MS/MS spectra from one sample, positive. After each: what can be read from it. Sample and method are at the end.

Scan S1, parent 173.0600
67.055 [0.13], 95.086 [0.09], 97.065 [0.04], 109.102 [0.21], 127.112 [0.05], 129.070 [1.00] "C10H9+ (CO2 lost)", 131.086 [0.07], 146.060 [0.06], 155.050 [0.13] "C11H7O+ (H2O lost)", 173.060 [0.10] "C11H9O2+ (precursor)"
Result: C11H9O2+; most likely C11H8O2 as [M+H]+. No structure assigned. (p = 0.96). RT = 12.8 min.
Structure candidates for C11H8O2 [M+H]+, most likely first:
1-Naphthoic acid, O=C(O)c1cccc2ccccc12 33%
2-naphthoic acid, O=C(O)c1ccc2ccccc2c1 13%
3-prop-2-enylidene-2-benzofuran-1-one, C=CC=C1OC(=O)c2ccccc21 10%
other 44%

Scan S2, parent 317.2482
95.086 [0.23] "C7H11+", 107.086 [0.25] "C8H11+", 111.081 [0.78], 121.102 [0.19] "C9H13+", 147.117 [0.29] "C11H15+", 161.133 [0.22] "C12H17+", 271.207 [0.34], 281.227 [0.90] "C21H29+ (2 H2O lost)", 299.238 [1.00] "C21H31O+ (H2O lost)", 317.249 [0.37] "C21H33O2+ (precursor)"
Result: [M+H]+ of C21H32O2. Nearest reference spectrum pregnenolone, CC(=O)C1CCC2C3CC=C4CC(O)CCC4(C)C3CCC12C; the fit is partial, so an isomer is as likely. (Lipids and lipid-like molecules / Steroids and steroid derivatives). RT = 13.5 min

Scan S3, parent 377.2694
81.071 [0.23] "C6H9+", 95.086 [0.22] "C7H11+", 107.086 [0.18] "C8H11+", 109.102 [0.19] "C8H13+", 121.102 [0.19] "C9H13+", 133.102 [0.20] "C10H13+", 159.117 [0.42] "C12H15+", 323.237 [0.29] "C23H31O+ (3 H2O lost)", 341.248 [1.00] "C23H33O2+ (2 H2O lost)", 359.259 [0.18] "C23H35O3+ (H2O lost)"
Result: Level 3: related to the [M+H-H2O]+ ion of cholic acid, CC(CCC(=O)O)C1CCC2C3C(O)CC4CC(O)CCC4(C)C3CC(O)C12C, with -CH2 (-14.0157 Da). Ion formula C23H37O4+. Treat the relationship as a lead only. RT = 12.7 min

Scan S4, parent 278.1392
149.024 [0.17] "C8H5O3+", 190.123 [0.94] "C12H16NO+ (C3H4O3 lost)", 191.127 [0.03], 236.129 [1.00] "C13H18NO3+ (C2H2O lost)", 237.132 [0.05], 278.143 [0.03] "C15H20NO4+ (precursor)"
Result: C15H20NO4+; most likely C15H19NO4 as [M+H]+. No structure assigned. Likely class: Carboxylic acids and derivatives. (p = 0.95). RT = 12.5 min

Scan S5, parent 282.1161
56.051 [0.21] "C3H6N+", 61.012 [0.06] "C2H5S+", 104.054 [1.00] "C4H10NS+", 105.071 [0.65] "C8H9+", 109.066 [0.06] "C7H9O+", 123.081 [0.07] "C8H11O+", 133.032 [0.39] "C5H9O2S+", 150.059 [0.97] "C5H12NO2S+", 188.108 [0.07] "C12H14NO+ (C2H6O2S lost)", 234.113 [0.27] "C13H16NO3+ (CH4S lost)"
Result: C14H20NO3S+; most likely C14H19NO3S as [M+H]+. No structure assigned. Likely class: Carboxylic acids and derivatives. (p = 0.98). RT = 12.9 min

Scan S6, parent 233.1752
67.055 [0.17] "C5H7+", 69.071 [0.09] "C5H9+", 81.071 [0.48] "C6H9+", 95.086 [1.00] "C7H11+", 109.102 [0.24] "C8H13+", 141.128 [0.15] "C9H17O+ (C3H8O3 lost)", 151.149 [0.25] "C11H19+ (CH6O4 lost)", 161.133 [0.19] "C12H17+ (H8O4 lost)", 179.144 [0.12] "C12H19O+ (3 H2O lost)", 188.108 [0.11]
Result: C12H25O4+; most likely C12H24O4 as [M+H]+. No structure assigned. (p = 0.97). RT = 12.2 min

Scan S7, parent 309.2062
81.071 [0.30] "C6H9+", 91.055 [0.29] "C7H7+", 105.071 [0.31] "C8H9+", 123.081 [0.37] "C8H11O+", 131.086 [0.30] "C10H11+", 133.102 [1.00] "C10H13+", 147.117 [0.32] "C11H15+", 175.112 [0.43] "C12H15O+", 181.050 [0.33], 273.185 [0.31]
Result: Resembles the [M+H-H2O]+ spectrum of FA 18:3;O2 (m/z 293.2111); the precursor differs by +O. That gives C18H29O4+. Suggests an extra oxygen (hydroxylated or oxidized form). The link is tentative. RT = 12.1 min

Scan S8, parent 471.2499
120.081 [0.68] "C8H10N+", 166.087 [1.00] "C9H12NO2+", 190.123 [0.10] "C12H16NO+", 236.129 [0.04] "C13H18NO3+"
Result: Composition C26H35N2O6+; not identified further. Likely class: Carboxylic acids and derivatives. (p = 1.00). RT = 12.2 min.
Structure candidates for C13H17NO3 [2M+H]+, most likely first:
Phe-C4:0, CCCC(=O)NC(Cc1ccccc1)C(=O)O 30%
2-(2-methylpropanoylamino)-3-phenylpropanoic acid, CC(C)C(=O)NC(Cc1ccccc1)C(=O)O 19%
other 51%

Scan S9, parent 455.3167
95.086 [1.00] "C7H11+", 107.086 [0.90] "C8H11+", 119.086 [0.79] "C9H11+", 133.102 [0.77] "C10H13+", 147.117 [0.80] "C11H15+", 159.117 [0.76] "C12H15+", 161.133 [0.78] "C12H17+", 171.117 [0.92] "C13H15+", 175.149 [0.94] "C13H19+", 187.149 [0.76] "C14H19+"
Result: Level 3: related to the [M+H-H2O]+ ion of enoxolone, CC1(C(=O)O)CCC2(C)CCC3(C)C(=CC(=O)C4C5(C)CCC(O)C(C)(C)C5CCC43C)C2C1, with +O -CH2 (+1.9793 Da). That gives C29H43O4+. The scaffold is a hypothesis. RT = 13.8 min

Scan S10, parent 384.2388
196.134 [0.33] "C11H18NO2+", 214.144 [0.09] "C11H20NO3+", 250.144 [0.31] "C14H20NO3+", 268.155 [0.08] "C14H22NO4+", 320.223 [0.39] "C19H30NO3+ (CH2O2 + H2O lost)", 330.207 [0.18] "C20H28NO3+ (3 H2O lost)", 338.234 [0.13] "C19H32NO4+ (CH2O2 lost)", 348.218 [0.97] "C20H30NO4+ (2 H2O lost)", 366.228 [1.00] "C20H32NO5+ (H2O lost)", 384.239 [0.20] "C20H34NO6+ (precursor)"
Result: Composition C20H34NO6+; not identified further. (p = 1.00). RT = 12.5 min

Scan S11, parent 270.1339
88.076 [0.18] "C4H10NO+", 112.076 [0.57] "C6H10NO+", 123.081 [0.10] "C8H11O+", 196.134 [0.14] "C11H18NO2+ (C2H2O3 lost)", 206.118 [0.22] "C12H16NO2+ (CH2O2 + H2O lost)", 210.077 [0.14] "C10H12NO4+ (C3H8O lost)", 224.129 [1.00] "C12H18NO3+ (CH2O2 lost)", 242.139 [0.09] "C12H20NO4+ (CO lost)", 252.124 [0.08] "C13H18NO4+ (H2O lost)", 270.134 [0.13] "C13H20NO5+ (precursor)"
Result: C13H20NO5+; most likely C13H19NO5 as [M+H]+. No structure assigned. (p = 0.82). RT = 13.4 min

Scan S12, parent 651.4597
86.097 [0.81] "C5H12N+", 132.102 [1.00] "C6H14NO2+", 133.101 [0.09] "C10H13+", 135.117 [0.14] "C10H15+", 149.133 [0.11] "C11H17+", 177.128 [0.21] "C12H17O+", 262.217 [0.17] "C17H28NO+", 280.228 [0.09] "C17H30NO2+", 308.223 [0.17] "C18H30NO3+", 326.234 [0.12] "C18H32NO4+"
Result: Composition C36H63N2O8+; not identified further. Likely class: Carboxylic acids and derivatives. (p = 0.98). RT = 13.5 min.
Structure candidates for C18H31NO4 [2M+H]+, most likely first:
N-[[3-Hydroxy-2-(2-pentenyl)cyclopentyl]acetyl]isoleucine, CCC=CCC1C(O)CCC1CC(=O)NC(C(=O)O)C(C)CC 30%
other 70%

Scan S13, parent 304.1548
82.066 [0.09] "C5H8N+", 100.076 [1.00] "C5H10NO+", 101.060 [0.06] "C5H9O2+", 159.081 [0.05] "C11H11O+", 186.092 [0.09] "C12H12NO+", 187.076 [0.93] "C12H11O2+", 224.144 [0.08] "C16H18N+ (CH4O4 lost)", 240.139 [0.99] "C16H18NO+ (CH2O2 + H2O lost)", 268.134 [0.77] "C17H18NO2+ (2 H2O lost)", 286.145 [0.10] "C17H20NO3+ (H2O lost)"
Result: Composition C17H22NO4+; not identified further. (p = 1.00). RT = 12.3 min

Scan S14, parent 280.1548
86.097 [0.33] "C5H12N+", 95.086 [0.03], 120.081 [1.00] "C8H10N+", 132.102 [0.06] "C6H14NO2+", 149.024 [0.06] "C8H5O3+", 166.087 [0.27] "C9H12NO2+", 234.150 [0.15] "C14H20NO2+ (CH2O2 lost)"
Result: Composition C15H22NO4+; not identified further. Likely class: Carboxylic acids and derivatives. (p = 1.00). RT = 13.2 min

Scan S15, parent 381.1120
69.071 [0.09] "C5H9+", 72.082 [0.06] "C4H10N+", 190.033 [0.06] "C10H8NOS+", 236.038 [0.85] "C11H10NO3S+", 267.044 [0.40] "C11H11N2O4S+", 268.028 [0.37] "C11H10NO5S+", 279.044 [0.10] "C12H11N2O4S+", 307.112 [0.48] "C15H19N2O3S+ (C2H2O3 lost)", 317.096 [0.07] "C16H17N2O3S+ (CH2O2 + H2O lost)", 335.107 [1.00] "C16H19N2O4S+ (CH2O2 lost)"
Result: C17H21N2O6S+; most likely C17H20N2O6S as [M+H]+. No structure assigned. Likely class: Carboxylic acids and derivatives. (p = 0.86). RT = 12.9 min

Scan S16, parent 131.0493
67.055 [0.05], 71.050 [0.13], 85.029 [0.04], 85.066 [0.08], 88.005 [0.06], 91.055 [0.04], 95.050 [0.05], 103.055 [1.00] "C8H7+ (CO lost)", 113.060 [0.07], 131.050 [0.44] "C9H7O+ (precursor)"
Result: Composition C9H7O+; not identified further. (p = 1.00). RT = 12.7 min

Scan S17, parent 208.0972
106.029 [0.04] "C6H4NO+", 107.086 [0.04] "C8H11+", 109.066 [0.04] "C7H9O+ (C4H5NO2 lost)", 147.069 [0.09] "C9H9NO+•", 149.133 [0.05], 162.055 [0.08] "C9H8NO2+ (C2H6O lost)", 162.092 [0.41] "C10H12NO+ (CH2O2 lost)", 180.103 [0.55] "C10H14NO2+ (CO lost)", 190.086 [0.13] "C11H12NO2+ (H2O lost)", 208.097 [1.00] "C11H14NO3+ (precursor)"
Result: C11H14NO3+; most likely C11H13NO3 as [M+H]+. No structure assigned. (p = 0.77). RT = 13.5 min

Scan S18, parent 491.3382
95.086 [0.82] "C7H11+", 107.086 [0.71] "C8H11+", 119.086 [0.69] "C9H11+", 145.102 [0.68] "C11H13+", 159.117 [0.88] "C12H15+", 173.133 [1.00] "C13H17+", 175.149 [0.71] "C13H19+", 187.149 [0.93] "C14H19+", 191.144 [0.87] "C13H19O+", 355.264 [0.91] "C24H35O2+"
Result: Ion formula probably C29H47O6+. (p = 0.61). RT = 12.7 min

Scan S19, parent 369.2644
69.071 [0.30] "C5H9+", 81.071 [0.28] "C6H9+", 83.086 [0.22] "C6H11+", 95.086 [0.32] "C7H11+", 107.086 [0.24] "C8H11+", 109.065 [0.34] "C7H9O+", 109.102 [0.29] "C8H13+", 121.102 [0.29] "C9H13+", 127.076 [0.53] "C7H11O2+", 277.217 [1.00] "C18H29O2+ (C3H8O3 lost)"
Result: Composition C21H37O5+; not identified further. (p = 0.93). RT = 12.6 min

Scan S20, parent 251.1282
111.045 [0.66] "C6H7O2+", 123.081 [0.47] "C8H11O+", 145.102 [0.61] "C11H13+", 163.112 [0.60] "C11H15O+ (C3H4O3 lost)", 167.107 [0.51] "C10H15O2+ (C4H4O2 lost)", 187.112 [0.66] "C13H15O+ (CH2O2 + H2O lost)", 215.108 [0.47] "C14H15O2+ (2 H2O lost)", 233.117 [0.42] "C14H17O3+ (H2O lost)", 233.154 [0.42], 251.127 [1.00] "C14H19O4+ (precursor)"
Result: Composition C14H19O4+; not identified further. (p = 0.99). RT = 12.1 min

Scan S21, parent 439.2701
93.071 [0.11] "C7H9+", 95.086 [0.29] "C7H11+", 107.086 [0.10] "C8H11+", 123.081 [0.08] "C8H11O+", 139.076 [0.09] "C8H11O2+", 199.149 [0.10] "C15H19+", 321.223 [0.19] "C23H29O+", 329.249 [0.15] "C22H33O2+", 339.233 [1.00] "C23H31O2+", 357.244 [0.45] "C23H33O3+ (CH6O4 lost)"
Result: C24H39O7+; most likely C24H38O7 as [M+H]+. No structure assigned. (p = 0.90). RT = 13.1 min

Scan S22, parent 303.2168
81.071 [0.51] "C6H9+", 85.102 [0.50] "C6H13+", 93.071 [0.50] "C7H9+", 95.086 [1.00] "C7H11+", 97.065 [0.64] "C6H9O+", 107.086 [0.52] "C8H11+", 109.102 [0.65] "C8H13+", 113.097 [0.77] "C7H13O+", 119.086 [0.51] "C9H11+", 189.165 [0.67] "C14H21+"
Result: C16H31O5+; most likely C16H30O5 as [M+H]+. No structure assigned. (p = 0.98). RT = 12.6 min

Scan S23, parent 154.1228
67.055 [1.00] "C5H7+ (C4H9NO lost)", 71.050 [0.85] "C4H7O+ (C5H9N lost)", 81.071 [0.33] "C6H9+ (C3H7NO lost)", 84.082 [0.44] "C5H10N+ (C4H6O lost)", 93.071 [0.16] "C7H9+ (C2H7NO lost)", 95.086 [0.67] "C7H11+ (C2H5NO lost)", 97.066 [0.31] "C6H9O+ (C3H7N lost)", 109.102 [0.89] "C8H13+ (CH3NO lost)", 137.096 [0.24] "C9H13O+ (NH3 lost)", 154.123 [0.79] "C9H16NO+ (precursor)"
Result: Composition C9H16NO+; not identified further. (p = 0.99). RT = 12.5 min

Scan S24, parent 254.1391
69.071 [0.12] "C5H9+", 81.071 [0.13] "C6H9+", 83.086 [0.12] "C6H11+", 95.086 [0.13] "C7H11+", 97.102 [0.12] "C7H13+", 121.102 [0.11] "C9H13+", 123.081 [0.09] "C8H11O+", 135.117 [0.12] "C10H15+", 177.128 [0.10] "C12H17O+ (CH3NO3 lost)", 208.134 [1.00] "C12H18NO2+ (CH2O2 lost)"
Result: C13H20NO4+; most likely C13H19NO4 as [M+H]+. No structure assigned. (p = 0.95). RT = 13.4 min

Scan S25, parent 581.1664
133.029 [0.24] "C8H5O2+", 149.060 [0.47] "C9H9O2+", 161.060 [0.23] "C10H9O2+", 177.019 [0.34] "C9H5O4+", 484.117 [1.00] "C28H20O8+•", 485.125 [0.85] "C28H21O8+ (C2H8O4 lost)", 499.141 [0.45] "C29H23O8+ (CH6O4 lost)", 501.157 [0.26] "C29H25O8+ (CH4O4 lost)", 527.136 [0.46] "C30H23O9+ (3 H2O lost)", 545.146 [0.75] "C30H25O10+ (2 H2O lost)"
Result: C30H29O12+; most likely C30H28O12 as [M+H]+. No structure assigned. (p = 0.95). RT = 12.6 min

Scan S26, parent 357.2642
69.071 [0.52] "C5H9+", 81.071 [0.95] "C6H9+", 83.086 [0.41] "C6H11+", 95.086 [1.00] "C7H11+", 107.086 [0.46] "C8H11+", 109.102 [0.85] "C8H13+", 121.102 [0.48] "C9H13+", 123.117 [0.76] "C9H15+", 137.133 [0.56] "C10H17+", 165.091 [0.34]
Result: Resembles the [M+H]+ spectrum of FA 20:3;O2 (m/z 339.2530); the precursor differs by +H2O. That gives C20H37O5+. The formula is firmer than the structure. RT = 12.4 min

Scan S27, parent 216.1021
72.082 [0.45], 118.087 [0.40], 129.070 [0.46] "C10H9+ (C3H5NO2 lost)", 135.117 [0.29], 146.060 [0.34] "C9H8NO+ (C4H6O lost)", 170.060 [1.00] "C11H8NO+ (C2H6O lost)", 170.097 [0.40] "C12H12N+ (CH2O2 lost)", 172.112 [0.42] "C12H14N+ (CO2 lost)", 173.081 [0.28], 198.092 [0.29] "C13H12NO+ (H2O lost)"
Result: Composition C13H14NO2+; not identified further. (p = 0.97). RT = 12.8 min

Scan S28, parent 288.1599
100.076 [0.38] "C5H10NO+", 143.086 [0.25] "C11H11+", 171.081 [0.13] "C12H11O+", 188.108 [0.05] "C12H14NO+", 214.123 [0.07] "C14H16NO+ (C3H6O2 lost)", 224.144 [0.05] "C16H18N+ (CH2O2 + H2O lost)", 226.123 [0.30] "C15H16NO+ (C2H6O2 lost)", 242.155 [0.17] "C16H20NO+ (CH2O2 lost)", 270.150 [1.00] "C17H20NO2+ (H2O lost)", 271.153 [0.04]
Result: Composition C17H22NO3+; not identified further. (p = 1.00). RT = 13.2 min

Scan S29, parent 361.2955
81.071 [0.72] "C6H9+", 83.086 [0.38] "C6H11+", 95.086 [1.00] "C7H11+", 97.102 [0.34] "C7H13+", 109.102 [0.89] "C8H13+", 111.117 [0.34] "C8H15+", 121.102 [0.32] "C9H13+", 123.117 [0.78] "C9H15+", 137.133 [0.59] "C10H17+", 307.264 [0.43] "C20H35O2+ (3 H2O lost)"
Result: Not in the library, but it fragments like 13,14-dihydro Prostaglandin F1-alpha (CCCCCC(O)CCC1C(O)CC(O)C1CCCCCCC(=O)O) offset by +2.0157 = +H2. So [M+H]+ of C20H40O5. The link is tentative. RT = 12.4 min

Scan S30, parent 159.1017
67.055 [0.04], 71.050 [1.00] "C4H7O+ (C4H8O2 lost)", 81.071 [0.07] "C6H9+ (C2H6O3 lost)", 95.086 [0.10] "C7H11+ (CH2O2 + H2O lost)", 99.045 [0.04], 113.060 [0.04] "C6H9O2+ (C2H6O lost)", 117.070 [0.08], 131.086 [0.07]
Result: C8H15O3+; most likely C8H14O3 as [M+H]+. No structure assigned. (p = 0.98). RT = 13.1 min

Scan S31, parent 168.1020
81.071 [0.19] "C6H9+ (C3H5NO2 lost)", 93.071 [0.11] "C7H9+ (C2H5NO2 lost)", 95.086 [0.07] "C7H11+ (C2H3NO2 lost)", 105.071 [1.00] "C8H9+ (CH5NO2 lost)", 107.086 [0.19] "C8H11+ (CH3NO2 lost)", 109.065 [0.35] "C7H9O+ (C2H5NO lost)", 109.102 [0.10] "C8H13+ (CHNO2 lost)", 111.045 [0.09] "C6H7O2+ (C3H7N lost)", 123.081 [0.18] "C8H11O+ (CH3NO lost)", 123.117 [0.12]
Result: Composition C9H14NO2+; not identified further. (p = 1.00). RT = 12.5 min.
Structure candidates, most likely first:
Azaspirodecanedione, O=C1CC2(CCCC2)CC(=O)N1 as [M+H]+ 8%
Hydrocinnamic acid, O=C(O)CCc1ccccc1 as [M+NH4]+ 6%
2,5-Dihydrophenylalanine, NC(CC1=CCC=CC1)C(=O)O as [M+H]+ 3%
other 83%

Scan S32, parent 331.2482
81.071 [0.34] "C6H9+", 95.086 [0.32] "C7H11+", 97.065 [1.00] "C6H9O+", 107.086 [0.23] "C8H11+", 109.065 [0.60] "C7H9O+", 109.102 [0.30] "C8H13+", 121.102 [0.57] "C9H13+", 135.117 [0.52] "C10H15+", 259.207 [0.25] "C18H27O+ (H8O4 lost)", 277.217 [0.71] "C18H29O2+ (3 H2O lost)"
Result: C18H35O5+; most likely C18H34O5 as [M+H]+. No structure assigned. (p = 0.93). RT = 13.5 min

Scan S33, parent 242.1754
71.086 [0.06] "C5H11+", 95.086 [0.07] "C7H11+", 99.081 [0.07] "C6H11O+", 111.045 [0.07] "C6H7O2+", 125.024 [0.13] "C6H5O3+", 164.107 [0.05], 181.123 [0.10] "C11H17O2+ (C2H7NO lost)", 196.134 [0.17] "C11H18NO2+ (C2H6O lost)", 206.155 [0.40] "C13H20NO+ (2 H2O lost)", 224.165 [1.00] "C13H22NO2+ (H2O lost)"
Result: C13H24NO3+; most likely C13H23NO3 as [M+H]+. No structure assigned. (p = 0.85). RT = 12.6 min

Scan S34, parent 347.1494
81.071 [0.22] "C6H9+", 95.086 [0.26] "C7H11+", 227.108 [0.24] "C15H15O2+", 227.143 [0.24] "C16H19O+", 245.118 [0.96] "C15H17O3+", 255.139 [0.34] "C17H19O2+ (C2H4O4 lost)", 273.113 [0.59] "C16H17O4+ (C3H6O2 lost)", 273.149 [1.00] "C17H21O3+ (C2H2O3 lost)", 291.124 [0.29] "C16H19O5+ (C3H4O lost)", 301.145 [0.34] "C18H21O4+ (CH2O2 lost)"
Result: Composition C19H23O6+; not identified further. (p = 1.00). RT = 12.2 min

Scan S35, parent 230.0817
57.071 [0.10], 81.071 [0.07], 85.029 [0.76] "C4H5O2+", 95.086 [0.10], 109.102 [0.13], 118.066 [0.52] "C8H8N+", 127.112 [0.30], 144.045 [1.00] "C9H6NO+ (C4H6O2 lost)", 188.071 [0.31] "C11H10NO2+ (C2H2O lost)", 195.139 [0.08]
Result: C13H12NO3+; most likely C13H11NO3 as [M+H]+. No structure assigned. (p = 0.95). RT = 13.9 min

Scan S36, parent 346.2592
81.071 [0.08] "C6H9+", 109.102 [0.08] "C8H13+", 121.102 [0.09] "C9H13+", 133.102 [0.08] "C10H13+", 153.091 [0.09], 167.107 [0.08], 257.191 [0.12] "C18H25O+ (H11NO4 lost)", 265.217 [0.09] "C17H29O2+ (CH7NO3 lost)", 275.201 [0.74] "C18H27O2+ (H9NO3 lost)", 293.212 [1.00] "C18H29O3+ (2 H2O + NH3 lost)"
Result: Level 3: related to the [M+NH4]+ ion of alprostadil, CCCCCC(O)C=CC1C(O)CC(=O)C1CCCCCCC(=O)O, with -C2H2 (-26.0157 Da). Likely C18H32O5, observed as [M+NH4]+. Treat the relationship as a lead only. RT = 12.6 min

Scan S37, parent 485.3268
95.086 [1.00] "C7H11+", 107.086 [0.79] "C8H11+", 109.102 [0.67] "C8H13+", 119.086 [0.79] "C9H11+", 121.102 [0.73] "C9H13+", 133.102 [0.67] "C10H13+", 145.102 [0.92] "C11H13+", 159.117 [0.92] "C12H15+", 173.133 [0.93] "C13H17+", 175.149 [0.76] "C13H19+"
Result: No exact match. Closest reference: Alisol F 24-acetate, CC(=O)OC(C1CC(C)C2=C3CC(O)C4C5(C)CCC(=O)C(C)(C)C5CCC4(C)C3(C)CC2O1)C(C)(C)O ([M+H-H2O]+ 513.3575), shifted by -28.0313 (-C2H4). Ion formula C30H45O5+. The scaffold is a hypothesis. RT = 13.4 min

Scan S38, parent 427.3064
71.050 [1.00] "C4H7O+", 95.086 [0.27] "C7H11+", 107.086 [0.26] "C8H11+", 121.102 [0.31] "C9H13+", 147.117 [0.23] "C11H15+", 159.117 [0.33] "C12H15+", 355.264 [0.37] "C24H35O2+ (H8O4 lost)", 361.275 [0.23] "C23H37O3+ (CH6O3 lost)", 373.275 [0.43] "C24H37O3+ (3 H2O lost)", 391.286 [0.48] "C24H39O4+ (2 H2O lost)"
Result: Ion formula probably C24H43O6+. (p = 0.84). RT = 12.7 min

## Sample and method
Organism: Mus musculus
Mass spectrometer: Q-Exactive
Study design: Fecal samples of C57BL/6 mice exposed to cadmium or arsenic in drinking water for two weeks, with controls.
Method: nanoLC Q-Exactive positive DDA
Medium: drinking water
Time: 2 weeks exposure
Material: feces
Strain: C57BL/6
Title: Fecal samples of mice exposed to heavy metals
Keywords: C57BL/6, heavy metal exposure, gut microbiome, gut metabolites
